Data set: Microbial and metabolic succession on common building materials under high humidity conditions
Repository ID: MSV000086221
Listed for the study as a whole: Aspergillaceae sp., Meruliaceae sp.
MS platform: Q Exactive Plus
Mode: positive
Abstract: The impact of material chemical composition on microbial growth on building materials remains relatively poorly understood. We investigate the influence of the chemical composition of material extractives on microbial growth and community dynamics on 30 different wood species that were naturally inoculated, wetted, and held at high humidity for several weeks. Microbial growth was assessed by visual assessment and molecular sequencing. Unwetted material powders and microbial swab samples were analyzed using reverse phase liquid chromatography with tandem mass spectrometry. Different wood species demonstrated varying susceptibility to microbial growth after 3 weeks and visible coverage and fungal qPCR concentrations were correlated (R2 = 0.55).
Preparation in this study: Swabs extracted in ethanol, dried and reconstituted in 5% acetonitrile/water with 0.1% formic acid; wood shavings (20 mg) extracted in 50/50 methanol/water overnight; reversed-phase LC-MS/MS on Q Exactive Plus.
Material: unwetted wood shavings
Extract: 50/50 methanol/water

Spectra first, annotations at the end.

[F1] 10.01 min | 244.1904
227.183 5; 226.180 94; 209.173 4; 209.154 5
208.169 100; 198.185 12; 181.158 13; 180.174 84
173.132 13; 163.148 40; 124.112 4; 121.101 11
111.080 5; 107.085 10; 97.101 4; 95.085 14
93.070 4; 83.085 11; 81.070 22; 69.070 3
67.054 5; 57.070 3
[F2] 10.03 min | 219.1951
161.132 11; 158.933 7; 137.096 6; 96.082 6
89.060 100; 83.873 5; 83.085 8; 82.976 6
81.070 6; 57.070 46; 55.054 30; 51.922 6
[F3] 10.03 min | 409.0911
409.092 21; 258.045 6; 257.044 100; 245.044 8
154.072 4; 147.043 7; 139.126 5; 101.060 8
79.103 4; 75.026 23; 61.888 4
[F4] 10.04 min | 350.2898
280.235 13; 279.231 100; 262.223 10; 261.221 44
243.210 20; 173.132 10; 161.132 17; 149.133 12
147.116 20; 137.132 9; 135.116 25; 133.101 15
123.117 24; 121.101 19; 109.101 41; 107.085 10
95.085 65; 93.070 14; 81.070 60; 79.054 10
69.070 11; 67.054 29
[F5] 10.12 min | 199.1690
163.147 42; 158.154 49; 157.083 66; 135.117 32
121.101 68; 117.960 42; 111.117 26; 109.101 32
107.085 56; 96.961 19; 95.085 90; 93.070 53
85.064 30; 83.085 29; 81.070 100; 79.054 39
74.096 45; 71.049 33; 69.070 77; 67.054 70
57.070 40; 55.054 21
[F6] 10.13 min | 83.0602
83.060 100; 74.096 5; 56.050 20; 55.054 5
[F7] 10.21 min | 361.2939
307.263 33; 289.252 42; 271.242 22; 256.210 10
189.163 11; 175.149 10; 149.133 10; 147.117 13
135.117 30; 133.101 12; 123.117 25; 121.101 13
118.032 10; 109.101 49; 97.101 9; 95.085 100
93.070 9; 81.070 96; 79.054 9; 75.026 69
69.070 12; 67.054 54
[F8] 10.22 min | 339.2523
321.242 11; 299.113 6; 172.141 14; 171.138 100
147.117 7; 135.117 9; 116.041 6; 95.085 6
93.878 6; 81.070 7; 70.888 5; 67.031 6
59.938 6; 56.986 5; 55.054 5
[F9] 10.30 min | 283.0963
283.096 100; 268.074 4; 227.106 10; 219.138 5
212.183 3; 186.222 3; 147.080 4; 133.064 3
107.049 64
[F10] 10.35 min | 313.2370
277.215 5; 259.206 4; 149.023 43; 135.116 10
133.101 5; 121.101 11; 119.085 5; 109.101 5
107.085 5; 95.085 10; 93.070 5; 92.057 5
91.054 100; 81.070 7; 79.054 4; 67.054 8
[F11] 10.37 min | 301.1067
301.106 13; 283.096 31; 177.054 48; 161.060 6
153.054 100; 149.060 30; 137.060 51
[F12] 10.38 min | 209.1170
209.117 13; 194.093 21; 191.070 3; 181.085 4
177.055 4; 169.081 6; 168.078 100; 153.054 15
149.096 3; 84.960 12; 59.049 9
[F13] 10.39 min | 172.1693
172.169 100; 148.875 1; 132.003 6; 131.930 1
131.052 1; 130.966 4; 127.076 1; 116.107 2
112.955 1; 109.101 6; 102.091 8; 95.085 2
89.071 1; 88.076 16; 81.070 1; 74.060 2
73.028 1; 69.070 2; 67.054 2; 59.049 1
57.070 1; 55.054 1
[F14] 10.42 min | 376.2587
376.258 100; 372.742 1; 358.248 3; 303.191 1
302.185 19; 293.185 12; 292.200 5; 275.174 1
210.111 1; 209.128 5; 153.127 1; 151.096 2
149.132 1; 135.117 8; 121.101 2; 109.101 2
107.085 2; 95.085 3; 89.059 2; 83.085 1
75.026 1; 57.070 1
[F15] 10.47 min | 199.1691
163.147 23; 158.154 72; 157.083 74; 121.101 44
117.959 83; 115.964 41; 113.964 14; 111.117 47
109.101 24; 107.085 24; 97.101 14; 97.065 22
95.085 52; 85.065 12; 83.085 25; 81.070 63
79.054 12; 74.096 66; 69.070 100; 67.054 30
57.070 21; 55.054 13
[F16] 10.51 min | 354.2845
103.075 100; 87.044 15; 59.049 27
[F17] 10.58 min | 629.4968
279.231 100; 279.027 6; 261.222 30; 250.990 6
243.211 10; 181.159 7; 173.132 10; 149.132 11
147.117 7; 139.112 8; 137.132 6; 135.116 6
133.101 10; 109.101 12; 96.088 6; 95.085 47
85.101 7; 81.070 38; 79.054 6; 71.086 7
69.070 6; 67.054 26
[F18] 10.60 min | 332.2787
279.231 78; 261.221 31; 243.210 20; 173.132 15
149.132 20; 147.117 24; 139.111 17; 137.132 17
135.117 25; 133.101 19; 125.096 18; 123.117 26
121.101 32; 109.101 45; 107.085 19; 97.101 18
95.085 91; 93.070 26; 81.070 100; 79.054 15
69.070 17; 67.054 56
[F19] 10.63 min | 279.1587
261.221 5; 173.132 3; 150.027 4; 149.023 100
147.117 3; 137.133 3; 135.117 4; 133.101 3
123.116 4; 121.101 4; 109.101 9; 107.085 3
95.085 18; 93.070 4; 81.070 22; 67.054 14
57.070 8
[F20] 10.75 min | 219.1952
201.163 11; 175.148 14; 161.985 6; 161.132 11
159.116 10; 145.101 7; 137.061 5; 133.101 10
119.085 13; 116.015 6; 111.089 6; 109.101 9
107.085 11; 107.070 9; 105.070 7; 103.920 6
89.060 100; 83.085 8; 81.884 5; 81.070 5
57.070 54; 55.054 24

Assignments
F1 (244.1904): C13H26NO3+; most likely C13H25NO3 as [M+H]+. No structure assigned. Class: Fatty Acyls.
Peak assignments: m/z 67.054 C5H7+ (C8H19NO3 lost) | m/z 81.070 C6H9+ (C7H17NO3 lost) | m/z 83.085 C6H11+ (C7H15NO3 lost) | m/z 95.085 C7H11+ (C6H15NO3 lost) | m/z 107.085 C8H11+ (C5H15NO3 lost) | m/z 111.080 C7H11O+ (C6H15NO2 lost) | m/z 121.101 C9H13+ (C4H13NO3 lost) | m/z 163.148 C12H19+ (CH7NO3 lost) | m/z 173.132 C13H17+ (H9NO3 lost) | m/z 180.174 C12H22N+ (CH2O2 + H2O lost) | m/z 181.158 C12H21O+ (CH5NO2 lost) | m/z 198.185 C12H24NO+ (CH2O2 lost) | m/z 208.169 C13H22NO+ (2 H2O lost) | m/z 209.154 C13H21O2+ (H2O + NH3 lost) | m/z 226.180 C13H24NO2+ (H2O lost)
Candidates for C13H25NO3 [M+H]+, with the chance of each: 21% 13-amino-13-oxotridecanoic acid, NC(=O)CCCCCCCCCCCC(=O)O (in silico) | 79% other
F2 (219.1951): C12H27O3+; most likely C12H26O3 as [M+H]+. No structure assigned. Class: Organooxygen compounds.
Peak assignments: m/z 55.054 C4H7+ (C8H20O3 lost) | m/z 57.070 C4H9+ (C8H18O3 lost) | m/z 81.070 C6H9+ (C6H18O3 lost) | m/z 83.085 C6H11+ (C6H16O3 lost)
F3 (409.0911): C22H17O8+; most likely C22H16O8 as [M+H]+. No structure assigned. Class: Flavonoids.
Peak assignments: m/z 147.043 C9H7O2+ | m/z 245.044 C13H9O5+ (C9H8O3 lost) | m/z 257.044 C14H9O5+ (C8H8O3 lost) | m/z 409.092 precursor
Candidates for C22H17O8 [M]+, with the chance of each: 14% Oc1cc(O)c2cc3c4c(c(O)cc3[o+]c2c1)CC(O)C(c1ccc(O)c(O)c1)O4 | 86% other
F4 (350.2898): C18H40NO5+; most likely C18H36O5 as [M+NH4]+. No structure assigned. Class: Fatty Acyls.
Peak assignments: m/z 67.054 C5H7+ | m/z 69.070 C5H9+ | m/z 79.054 C6H7+ | m/z 81.070 C6H9+ | m/z 93.070 C7H9+ | m/z 95.085 C7H11+ | m/z 107.085 C8H11+ | m/z 109.101 C8H13+ | m/z 121.101 C9H13+ | m/z 123.117 C9H15+ | m/z 133.101 C10H13+ | m/z 135.116 C10H15+ | m/z 137.132 C10H17+ | m/z 147.116 C11H15+ | m/z 149.133 C11H17+ | m/z 161.132 C12H17+ (C6H23NO5 lost) | m/z 173.132 C13H17+ (C5H23NO5 lost) | m/z 261.221 C18H29O+ (H11NO4 lost) | m/z 279.231 C18H31O2+ (H9NO3 lost)
Candidates for C18H36O5 [M+NH4]+, with the chance of each: 19% Isophloionolic acid, O=C(O)CCCCCCCC(O)C(O)CCCCCCCCO | 81% other
F5 (199.1690): C12H23O2+; most likely C12H22O2 as [M+H]+. No structure assigned.
Peak assignments: m/z 55.054 C4H7+ (C8H16O2 lost) | m/z 57.070 C4H9+ (C8H14O2 lost) | m/z 67.054 C5H7+ (C7H16O2 lost) | m/z 69.070 C5H9+ (C7H14O2 lost) | m/z 71.049 C4H7O+ (C8H16O lost) | m/z 79.054 C6H7+ (C6H16O2 lost) | m/z 81.070 C6H9+ (C6H14O2 lost) | m/z 83.085 C6H11+ (C6H12O2 lost) | m/z 85.064 C5H9O+ (C7H14O lost) | m/z 93.070 C7H9+ (C5H14O2 lost) | m/z 95.085 C7H11+ (C5H12O2 lost) | m/z 107.085 C8H11+ (C4H12O2 lost) | m/z 109.101 C8H13+ (C4H10O2 lost) | m/z 111.117 C8H15+ (C4H8O2 lost) | m/z 121.101 C9H13+ (C3H10O2 lost) | m/z 135.117 C10H15+ (C2H8O2 lost) | m/z 163.147 C12H19+ (2 H2O lost)
F6 (83.0602): C4H7N2+; most likely C4H6N2 as [M+H]+. No structure assigned.
Peak assignments: m/z 56.050 C3H6N+ (HCN lost) | m/z 83.060 precursor
Candidates for C4H6N2 [M+H]+, with the chance of each: 38% Fomepizole, Cc1cn[nH]c1 | 7% 4-methylimidazole, Cc1cnc[nH]1 | 55% other
F7 (361.2939): C20H41O5+; most likely C20H40O5 as [M+H]+. No structure assigned. Class: Prenol lipids.
Peak assignments: m/z 67.054 C5H7+ | m/z 69.070 C5H9+ | m/z 79.054 C6H7+ | m/z 81.070 C6H9+ | m/z 93.070 C7H9+ | m/z 95.085 C7H11+ | m/z 97.101 C7H13+ | m/z 109.101 C8H13+ | m/z 121.101 C9H13+ | m/z 123.117 C9H15+ | m/z 133.101 C10H13+ | m/z 135.117 C10H15+ | m/z 147.117 C11H15+ | m/z 149.133 C11H17+ | m/z 175.149 C13H19+ (C7H22O5 lost) | m/z 189.163 C14H21+ (C6H20O5 lost) | m/z 271.242 C20H31+ (H10O5 lost) | m/z 289.252 C20H33O+ (H8O4 lost) | m/z 307.263 C20H35O2+ (3 H2O lost)
F8 (339.2523): Ion formula C20H35O4+; adduct and structure open.
Peak assignments: m/z 55.054 C4H7+ | m/z 81.070 C6H9+ | m/z 95.085 C7H11+ | m/z 135.117 C10H15+ | m/z 147.117 C11H15+ (C9H20O4 lost) | m/z 171.138 C10H19O2+ (C10H16O2 lost) | m/z 321.242 C20H33O3+ (H2O lost)
F9 (283.0963): C17H15O4+; most likely C17H14O4 as [M+H]+. No structure assigned.
Peak assignments: m/z 107.049 C7H7O+ (C10H8O3 lost) | m/z 133.064 C9H9O+ (C8H6O3 lost) | m/z 147.080 C10H11O+ (C7H4O3 lost) | m/z 227.106 C15H15O2+ (C2O2 lost) | m/z 283.096 precursor
F10 (313.2370): Ion formula C18H33O4+; adduct and structure open.
Peak assignments: m/z 67.054 C5H7+ | m/z 79.054 C6H7+ | m/z 81.070 C6H9+ | m/z 91.054 C7H7+ | m/z 93.070 C7H9+ | m/z 95.085 C7H11+ | m/z 107.085 C8H11+ | m/z 109.101 C8H13+ | m/z 119.085 C9H11+ (C9H22O4 lost) | m/z 121.101 C9H13+ (C9H20O4 lost) | m/z 133.101 C10H13+ (C8H20O4 lost) | m/z 135.116 C10H15+ (C8H18O4 lost) | m/z 259.206 C18H27O+ (3 H2O lost) | m/z 277.215 C18H29O2+ (2 H2O lost)
F11 (301.1067): C17H17O5+; most likely C17H16O5 as [M+H]+. No structure assigned.
Peak assignments: m/z 137.060 C8H9O2+ (C9H8O3 lost) | m/z 149.060 C9H9O2+ (C8H8O3 lost) | m/z 153.054 C8H9O3+ (C9H8O2 lost) | m/z 161.060 C10H9O2+ (C7H8O3 lost) | m/z 177.054 C10H9O3+ (C7H8O2 lost) | m/z 283.096 C17H15O4+ (H2O lost) | m/z 301.106 precursor
Candidates for C17H16O5 [M+H]+, with the chance of each: 19% Variabilin, COc1ccc2c(c1)OCC1(O)c3ccc(OC)cc3OC21 | 81% other
F12 (209.1170): C12H17O3+; most likely C12H16O3 as [M+H]+. No structure assigned. Class: Phenol ethers.
Peak assignments: m/z 59.049 C3H7O+ (C9H10O2 lost) | m/z 153.054 C8H9O3+ (C4H8 lost) | m/z 168.078 C9H12O3+• | m/z 181.085 C10H13O3+ (C2H4 lost) | m/z 194.093 C11H14O3+• | m/z 209.117 precursor
Candidates for C12H16O3 [M+H]+, with the chance of each: 50% Elemicin, C=CCc1cc(OC)c(OC)c(OC)c1 | 22% gamma-Asarone, C=CCc1cc(OC)c(OC)cc1OC | 28% other
F13 (172.1693): C10H22NO+; most likely C10H21NO as [M+H]+. No structure assigned.
Peak assignments: m/z 55.054 C4H7+ (C6H15NO lost) | m/z 57.070 C4H9+ (C6H13NO lost) | m/z 59.049 C3H7O+ (C7H15N lost) | m/z 67.054 C5H7+ (C5H15NO lost) | m/z 69.070 C5H9+ (C5H13NO lost) | m/z 74.060 C3H8NO+ (C7H14 lost) | m/z 81.070 C6H9+ (C4H13NO lost) | m/z 88.076 C4H10NO+ (C6H12 lost) | m/z 95.085 C7H11+ (C3H11NO lost) | m/z 102.091 C5H12NO+ (C5H10 lost) | m/z 109.101 C8H13+ (C2H9NO lost) | m/z 116.107 C6H14NO+ (C4H8 lost) | m/z 172.169 precursor
Candidates for C10H21NO [M+H]+, with the chance of each: 23% Decanamide, CCCCCCCCCC(N)=O | 77% other
F14 (376.2587): C21H34N3O3+; most likely C21H33N3O3 as [M+H]+. No structure assigned.
Peak assignments: m/z 57.070 C4H9+ | m/z 95.085 C7H11+ | m/z 107.085 C8H11+ | m/z 109.101 C8H13+ | m/z 121.101 C9H13+ | m/z 135.117 C10H15+ | m/z 149.132 C11H17+ | m/z 153.127 C10H17O+ | m/z 209.128 C11H17N2O2+ (C10H17NO lost) | m/z 275.174 C16H23N2O2+ (C5H11NO lost) | m/z 292.200 C16H26N3O2+ (C5H8O lost) | m/z 293.185 C16H25N2O3+ (C5H9N lost) | m/z 302.185 C17H24N3O2+ (C4H10O lost) | m/z 358.248 C21H32N3O2+ (H2O lost) | m/z 376.258 precursor
Candidates for C21H33N3O3 [M+H]+, with the chance of each: 47% CC(C)(C)C(=O)Nc1cc(NC(=O)C(C)(C)C)cc(NC(=O)C(C)(C)C)c1 | 3% N-[3,5-bis(2-methylbutanoylamino)phenyl]-2-methylbutanamide, CCC(C)C(=O)Nc1cc(NC(=O)C(C)CC)cc(NC(=O)C(C)CC)c1 | 3% CC(C)CC(=O)Nc1cc(NC(=O)C(C)(C)C)cc(NC(=O)C(C)(C)C)c1 | 47% other
F15 (199.1691): C12H23O2+; most likely C12H22O2 as [M+H]+. No structure assigned.
Peak assignments: m/z 55.054 C4H7+ (C8H16O2 lost) | m/z 57.070 C4H9+ (C8H14O2 lost) | m/z 67.054 C5H7+ (C7H16O2 lost) | m/z 69.070 C5H9+ (C7H14O2 lost) | m/z 79.054 C6H7+ (C6H16O2 lost) | m/z 81.070 C6H9+ (C6H14O2 lost) | m/z 83.085 C6H11+ (C6H12O2 lost) | m/z 85.065 C5H9O+ (C7H14O lost) | m/z 95.085 C7H11+ (C5H12O2 lost) | m/z 97.065 C6H9O+ (C6H14O lost) | m/z 97.101 C7H13+ (C5H10O2 lost) | m/z 107.085 C8H11+ (C4H12O2 lost) | m/z 109.101 C8H13+ (C4H10O2 lost) | m/z 111.117 C8H15+ (C4H8O2 lost) | m/z 121.101 C9H13+ (C3H10O2 lost) | m/z 163.147 C12H19+ (2 H2O lost)
F16 (354.2845): C17H40NO6+; most likely C17H36O6 as [M+NH4]+. No structure assigned.
Peak assignments: m/z 59.049 C3H7O+ | m/z 87.044 C4H7O2+ | m/z 103.075 C5H11O2+
Candidates for C17H36O6 [M+NH4]+, with the chance of each: 42% CCCCOCCOCCOCOCCOCCOCCCC | 58% other
F17 (629.4968): Ion formula C36H69O8+; adduct and structure open.
Peak assignments: m/z 67.054 C5H7+ | m/z 69.070 C5H9+ | m/z 71.086 C5H11+ | m/z 79.054 C6H7+ | m/z 81.070 C6H9+ | m/z 85.101 C6H13+ | m/z 95.085 C7H11+ | m/z 109.101 C8H13+ | m/z 133.101 C10H13+ | m/z 135.116 C10H15+ | m/z 137.132 C10H17+ | m/z 139.112 C9H15O+ | m/z 147.117 C11H15+ | m/z 149.132 C11H17+ | m/z 173.132 C13H17+ | m/z 181.159 C12H21O+ | m/z 243.211 C18H27+ | m/z 261.222 C18H29O+ | m/z 279.231 C18H31O2+
F18 (332.2787): C18H38NO4+; most likely C18H34O4 as [M+NH4]+. No structure assigned.
Peak assignments: m/z 67.054 C5H7+ | m/z 69.070 C5H9+ | m/z 79.054 C6H7+ | m/z 81.070 C6H9+ | m/z 93.070 C7H9+ | m/z 95.085 C7H11+ | m/z 97.101 C7H13+ | m/z 107.085 C8H11+ | m/z 109.101 C8H13+ | m/z 121.101 C9H13+ | m/z 123.117 C9H15+ | m/z 125.096 C8H13O+ | m/z 133.101 C10H13+ (C8H25NO4 lost) | m/z 135.117 C10H15+ (C8H23NO4 lost) | m/z 137.132 C10H17+ (C8H21NO4 lost) | m/z 139.111 C9H15O+ (C9H23NO3 lost) | m/z 147.117 C11H15+ (C7H23NO4 lost) | m/z 149.132 C11H17+ (C7H21NO4 lost) | m/z 173.132 C13H17+ (C5H21NO4 lost) | m/z 243.210 C18H27+ (H11NO4 lost) | m/z 261.221 C18H29O+ (H9NO3 lost) | m/z 279.231 C18H31O2+ (2 H2O + NH3 lost)
F19 (279.1587): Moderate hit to Dibutyl phthalate, CCCCOC(=O)c1ccccc1C(=O)OCCCC; C16H22O4 as [M+H]+. The formula is firmer than the structure. Compound class: Benzene and substituted derivatives.
Peak assignments: m/z 67.054 C5H7+ | m/z 81.070 C6H9+ (C10H14O4 lost) | m/z 93.070 C7H9+ (C9H14O4 lost) | m/z 95.085 C7H11+ (C9H12O4 lost) | m/z 109.101 C8H13+ (C8H10O4 lost) | m/z 121.101 C9H13+ (C7H10O4 lost) | m/z 123.116 C9H15+ (C7H8O4 lost) | m/z 133.101 C10H13+ (C6H10O4 lost) | m/z 135.117 C10H15+ (C6H8O4 lost) | m/z 137.133 C10H17+ (C6H6O4 lost) | m/z 149.023 C8H5O3+ (C8H18O lost)
F20 (219.1952): C12H27O3+; most likely C12H26O3 as [M+H]+. No structure assigned.
Peak assignments: m/z 55.054 C4H7+ (C8H20O3 lost) | m/z 57.070 C4H9+ (C8H18O3 lost) | m/z 81.070 C6H9+ (C6H18O3 lost) | m/z 83.085 C6H11+ (C6H16O3 lost) | m/z 107.070 C4H11O3+ (C8H16 lost) | m/z 107.085 C8H11+ (C4H16O3 lost) | m/z 109.101 C8H13+ (C4H14O3 lost)
